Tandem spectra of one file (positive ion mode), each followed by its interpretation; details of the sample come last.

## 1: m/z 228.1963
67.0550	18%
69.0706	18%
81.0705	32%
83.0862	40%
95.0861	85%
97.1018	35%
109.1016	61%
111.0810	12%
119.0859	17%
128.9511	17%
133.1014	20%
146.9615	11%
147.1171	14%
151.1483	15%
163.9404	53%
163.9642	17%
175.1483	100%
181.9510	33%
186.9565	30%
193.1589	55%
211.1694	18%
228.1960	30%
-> Ion formula C13H26NO2+; adduct and structure open. Estimated probability 1.00. Retention 1164 s.
Assigned peaks: 67.0550: C5H7+ | 69.0706: C5H9+ | 81.0705: C6H9+ | 83.0862: C6H11+ | 95.0861: C7H11+ | 97.1018: C7H13+ | 109.1016: C8H13+ | 111.0810: C7H11O+ | 119.0859: C9H11+ | 133.1014: C10H13+ (C3H13NO2 lost) | 147.1171: C11H15+ (C2H11NO2 lost) | 151.1483: C11H19+ (C2H7NO2 lost) | 175.1483: C13H19+ (2 H2O + NH3 lost) | 193.1589: C13H21O+ (H2O + NH3 lost) | 211.1694: C13H23O2+ (NH3 lost) | 228.1960: C13H26NO2+ (precursor)

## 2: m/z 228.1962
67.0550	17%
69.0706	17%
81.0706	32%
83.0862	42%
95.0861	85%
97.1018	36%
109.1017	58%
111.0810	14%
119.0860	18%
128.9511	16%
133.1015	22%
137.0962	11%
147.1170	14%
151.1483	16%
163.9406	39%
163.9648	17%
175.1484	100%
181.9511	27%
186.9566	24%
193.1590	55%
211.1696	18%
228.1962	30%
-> Ion formula C13H26NO2+; adduct and structure open. Estimated probability 1.00. Retention 1193 s.
Assigned peaks: 67.0550: C5H7+ | 69.0706: C5H9+ | 81.0706: C6H9+ | 83.0862: C6H11+ | 95.0861: C7H11+ | 97.1018: C7H13+ | 109.1017: C8H13+ | 111.0810: C7H11O+ | 119.0860: C9H11+ | 133.1015: C10H13+ (C3H13NO2 lost) | 147.1170: C11H15+ (C2H11NO2 lost) | 151.1483: C11H19+ (C2H7NO2 lost) | 175.1484: C13H19+ (2 H2O + NH3 lost) | 193.1590: C13H21O+ (H2O + NH3 lost) | 211.1696: C13H23O2+ (NH3 lost) | 228.1962: C13H26NO2+ (precursor)

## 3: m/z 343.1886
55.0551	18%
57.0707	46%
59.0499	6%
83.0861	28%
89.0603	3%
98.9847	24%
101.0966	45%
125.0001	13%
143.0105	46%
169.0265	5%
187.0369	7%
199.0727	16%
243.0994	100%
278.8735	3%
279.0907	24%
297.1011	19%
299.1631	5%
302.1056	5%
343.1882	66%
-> Ion C14H32O7P+, likely [M+H]+ of C14H31O7P; structure open. Estimated probability 0.94. Retention 1159 s.
Chance of each structure for C14H31O7P [M+H]+: bis(2-butoxyethyl) 2-hydroxyethyl phosphate, CCCCOCCOP(=O)(OCCO)OCCOCCCC (0.30) | CCCCOCCOCCOP(=O)(O)OCCOCCCC (in silico) (0.11) | other (0.59)
Assigned peaks: 55.0551: C4H7+ | 57.0707: C4H9+ | 59.0499: C3H7O+ | 83.0861: C6H11+ | 98.9847: H4O4P+ | 101.0966: C6H13O+ | 125.0001: C2H6O4P+ | 143.0105: C2H8O5P+ | 169.0265: C4H10O5P+ | 187.0369: C4H12O6P+ | 199.0727: C6H16O5P+ | 243.0994: C8H20O6P+ | 299.1631: C12H28O6P+ (C2H4O lost) | 343.1882: C14H32O7P+ (precursor)

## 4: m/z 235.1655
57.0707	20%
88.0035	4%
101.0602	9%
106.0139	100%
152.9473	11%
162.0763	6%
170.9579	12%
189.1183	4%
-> Ion C10H23N2O4+, likely [M+NH4]+ of C10H19NO4; structure open. Estimated probability 0.92. Retention 1188 s.
Chance of each structure for C10H19NO4 [M+NH4]+: Di-tert-butyl-iminodicarboxylate, CC(C)(C)OC(=O)NC(=O)OC(C)(C)C (0.28) | butyl N-butoxycarbonylcarbamate, CCCCOC(=O)NC(=O)OCCCC (0.06) | other (0.66)
Assigned peaks: 57.0707: C4H9+ | 88.0035: C2H2NO3+ | 101.0602: C5H9O2+ | 106.0139: C2H4NO4+ | 162.0763: C6H12NO4+ (C4H11N lost)

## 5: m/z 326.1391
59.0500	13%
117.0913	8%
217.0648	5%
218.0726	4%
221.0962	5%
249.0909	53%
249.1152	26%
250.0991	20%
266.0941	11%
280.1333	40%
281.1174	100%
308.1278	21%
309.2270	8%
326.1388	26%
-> Ion C19H20NO4+, likely [M+H]+ of C19H19NO4; structure open. Estimated probability 0.98. Retention 1199 s.
Assigned peaks: 59.0500: C3H7O+ | 117.0913: C6H13O2+ | 217.0648: C16H9O+ | 221.0962: C16H13O+ | 249.0909: C17H13O2+ (C2H7NO2 lost) | 249.1152: C17H15NO+• | 250.0991: C17H14O2+• | 266.0941: C17H14O3+• | 280.1333: C18H18NO2+ (CH2O2 lost) | 281.1174: C18H17O3+ (CH3NO lost) | 308.1278: C19H18NO3+ (H2O lost) | 326.1388: C19H20NO4+ (precursor)

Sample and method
Organism or sample type: Piper sarmentosum
Mass spectrometer: Q Exactive
This injection: material: leaf
Dataset: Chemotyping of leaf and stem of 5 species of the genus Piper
